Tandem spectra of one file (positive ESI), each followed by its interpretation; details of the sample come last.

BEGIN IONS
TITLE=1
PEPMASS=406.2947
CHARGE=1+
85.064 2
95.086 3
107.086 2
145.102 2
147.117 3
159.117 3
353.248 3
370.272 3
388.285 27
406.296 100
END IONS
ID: Ion C24H40NO4+, likely [M+H]+ of C24H39NO4; structure open. Retention time: 3.7 min.
Chance of each structure for C24H39NO4 [M+H]+: CC(CCC(=O)O)C1CCC2C3NC(=O)CC4CC(O)CCC4(C)C3CCC12C, p=0.14; CC(CCC(=O)O)C1CCC2C3C(=NO)CC4CC(O)CCC4(C)C3CCC12C, p=0.10; CC(CCC(=O)O)C1CCC2C3CCC4CC(O)CCC4(C)C3CC(=O)NC12C, p=0.04; none of these, p=0.72

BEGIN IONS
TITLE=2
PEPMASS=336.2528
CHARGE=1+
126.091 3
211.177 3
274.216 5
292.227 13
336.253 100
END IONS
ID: The ion is C20H34NO3+. Retention time: 3.9 min.
Chance of each structure for C20H33NO3 [M+H]+: CCCCC(=NOCC)C1=C(O)CC(C2CCCCCC2)CC1=O, p=0.24; none of these, p=0.76

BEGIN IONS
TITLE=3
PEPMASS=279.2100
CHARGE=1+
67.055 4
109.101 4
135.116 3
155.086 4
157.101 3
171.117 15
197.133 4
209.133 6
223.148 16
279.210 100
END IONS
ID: Tentative composition C21H27+. May be an in-source fragment. Retention time: 4.0 min.

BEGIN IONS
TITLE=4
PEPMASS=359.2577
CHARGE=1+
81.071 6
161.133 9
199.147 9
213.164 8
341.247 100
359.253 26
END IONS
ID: The ion is C23H35O3+. Retention time: 4.6 min.
Chance of each structure for C23H38O5 [M+H-2H2O]+: Norcholic acid, CC(CC(=O)O)C1CCC2C3C(O)CC4CC(O)CCC4(C)C3CC(O)C12C, p=0.30; none of these, p=0.70

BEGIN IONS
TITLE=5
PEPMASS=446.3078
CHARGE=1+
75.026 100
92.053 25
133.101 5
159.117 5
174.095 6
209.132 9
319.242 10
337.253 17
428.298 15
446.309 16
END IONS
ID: Tentative composition C27H44NO2S+. Retention time: 4.6 min.

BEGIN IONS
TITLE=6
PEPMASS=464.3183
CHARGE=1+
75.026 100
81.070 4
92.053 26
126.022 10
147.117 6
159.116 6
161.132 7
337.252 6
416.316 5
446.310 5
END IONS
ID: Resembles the [M+H]+ spectrum of a known compound (CSCCNC1CCC2(C)C(C1)CC(O)C1C2CC(O)C2(C)C(C(C)CCC(=O)O)CCC12, m/z 482.3299); the precursor differs by -H2O. That gives C27H46NO3S+. The formula is firmer than the structure. Retention time: 4.7 min.

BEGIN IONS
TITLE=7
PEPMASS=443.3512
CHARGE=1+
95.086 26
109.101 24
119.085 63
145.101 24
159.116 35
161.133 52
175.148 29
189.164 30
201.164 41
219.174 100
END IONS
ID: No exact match. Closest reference: Asiatic Acid, CC1CCC2(C(=O)O)CCC3(C)C(=CCC4C5(C)CC(O)C(O)C(C)(CO)C5CCC43C)C2C1C ([M+H-H2O]+ 471.3469), shifted by -27.9949 (-CO). Ion formula C29H47O3+. The formula is firmer than the structure. Retention time: 5.0 min.

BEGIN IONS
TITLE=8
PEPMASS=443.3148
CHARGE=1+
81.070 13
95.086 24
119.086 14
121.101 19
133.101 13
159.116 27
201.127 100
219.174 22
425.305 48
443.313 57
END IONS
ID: The ion is C28H43O4+. Retention time: 5.1 min.

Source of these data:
Sample origin: Rattus norvegicus
Instrument: Q Exactive
This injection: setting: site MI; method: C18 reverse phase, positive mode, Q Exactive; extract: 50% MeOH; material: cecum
Data set: CMI - SEED - Cecum Metabolomics
